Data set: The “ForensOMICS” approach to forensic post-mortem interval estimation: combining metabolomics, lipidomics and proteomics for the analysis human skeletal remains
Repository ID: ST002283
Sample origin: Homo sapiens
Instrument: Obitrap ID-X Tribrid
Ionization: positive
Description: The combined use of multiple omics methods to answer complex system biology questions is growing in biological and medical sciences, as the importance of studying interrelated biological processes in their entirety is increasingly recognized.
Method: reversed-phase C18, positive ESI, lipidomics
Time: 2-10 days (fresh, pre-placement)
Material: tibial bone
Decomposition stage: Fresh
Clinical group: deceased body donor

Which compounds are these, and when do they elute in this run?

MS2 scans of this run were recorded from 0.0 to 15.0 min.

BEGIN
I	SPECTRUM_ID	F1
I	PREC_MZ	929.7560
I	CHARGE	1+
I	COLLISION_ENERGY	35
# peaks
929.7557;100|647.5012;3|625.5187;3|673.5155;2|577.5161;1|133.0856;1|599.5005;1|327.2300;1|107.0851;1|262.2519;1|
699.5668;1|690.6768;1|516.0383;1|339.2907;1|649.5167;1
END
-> Ion C59H102NaO6+, likely [M+Na]+ of C59H102O6; structure open. Likely class: Glycerolipids. Estimated probability 0.94. Eluted at 12.3 min.
Annotated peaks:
107.0851 C8H11+
673.5155 C43H70NaO4+
699.5668 C46H76NaO3+
929.7557 precursor

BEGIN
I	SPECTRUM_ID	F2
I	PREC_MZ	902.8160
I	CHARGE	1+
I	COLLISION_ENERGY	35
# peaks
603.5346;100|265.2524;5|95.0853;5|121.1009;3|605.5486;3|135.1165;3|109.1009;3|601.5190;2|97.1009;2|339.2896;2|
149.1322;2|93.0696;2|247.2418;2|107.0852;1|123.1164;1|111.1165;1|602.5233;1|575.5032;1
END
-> Best ion formula, uncertain: C57H108NO6+. Eluted at 14.8 min.
Annotated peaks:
95.0853 C7H11+
265.2524 C18H33O+
603.5346 C39H71O4+

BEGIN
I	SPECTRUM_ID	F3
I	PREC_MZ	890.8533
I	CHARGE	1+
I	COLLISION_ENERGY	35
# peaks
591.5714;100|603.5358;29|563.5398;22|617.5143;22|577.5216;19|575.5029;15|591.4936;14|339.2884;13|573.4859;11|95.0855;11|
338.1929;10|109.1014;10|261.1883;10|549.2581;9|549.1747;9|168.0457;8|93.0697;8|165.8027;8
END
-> Ion C57H112NO5+, likely [M+NH4]+ of C57H108O5; structure open. Estimated probability 1.00. Eluted at 14.1 min.
Annotated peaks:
93.0697 C7H9+
95.0855 C7H11+
109.1014 C8H13+
339.2884 C21H39O3+
563.5398 C37H71O3+
591.5714 C39H75O3+

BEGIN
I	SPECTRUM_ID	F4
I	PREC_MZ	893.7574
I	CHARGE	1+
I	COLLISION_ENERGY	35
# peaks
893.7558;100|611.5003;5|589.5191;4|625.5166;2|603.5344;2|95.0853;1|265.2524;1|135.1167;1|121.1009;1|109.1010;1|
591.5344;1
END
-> Ion C56H102NaO6+, likely [M+Na]+ of C56H102O6; structure open. Likely class: Glycerolipids. Estimated probability 0.97. Eluted at 12.7 min.
Annotated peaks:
95.0853 C7H11+
109.1010 C8H13+
121.1009 C9H13+
135.1167 C10H15+
265.2524 C18H33O+
589.5191 C38H69O4+
591.5344 C38H71O4+
603.5344 C39H71O4+
893.7558 precursor

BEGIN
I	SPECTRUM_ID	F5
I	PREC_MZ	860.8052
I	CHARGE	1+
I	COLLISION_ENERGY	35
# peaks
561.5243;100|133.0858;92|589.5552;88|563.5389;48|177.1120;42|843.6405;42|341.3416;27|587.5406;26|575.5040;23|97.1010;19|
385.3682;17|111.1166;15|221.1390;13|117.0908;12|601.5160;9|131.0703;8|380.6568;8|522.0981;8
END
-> Best ion formula, uncertain: C55H106NO5+. Eluted at 13.2 min.
Annotated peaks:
97.1010 C7H13+
111.1166 C8H15+
117.0908 C6H13O2+
131.0703 C6H11O3+
341.3416 C22H45O2+
385.3682 C24H49O3+
561.5243 C37H69O3+
563.5389 C37H71O3+
575.5040 C37H67O4+
587.5406 C39H71O3+
589.5552 C39H73O3+

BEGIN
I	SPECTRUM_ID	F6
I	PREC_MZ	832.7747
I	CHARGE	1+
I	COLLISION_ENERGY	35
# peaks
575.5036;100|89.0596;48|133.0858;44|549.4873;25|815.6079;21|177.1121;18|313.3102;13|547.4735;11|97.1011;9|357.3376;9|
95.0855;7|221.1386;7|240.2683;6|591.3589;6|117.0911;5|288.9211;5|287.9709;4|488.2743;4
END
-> Ion C53H102NO5+, likely [M+NH4]+ of C53H98O5; structure open. Likely class: Glycerolipids. Estimated probability 0.95. Eluted at 13.0 min.
Annotated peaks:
95.0855 C7H11+
97.1011 C7H13+
117.0911 C6H13O2+
240.2683 C16H34N+
313.3102 C20H41O2+
547.4735 C35H63O4+
549.4873 C35H65O4+
575.5036 C37H67O4+
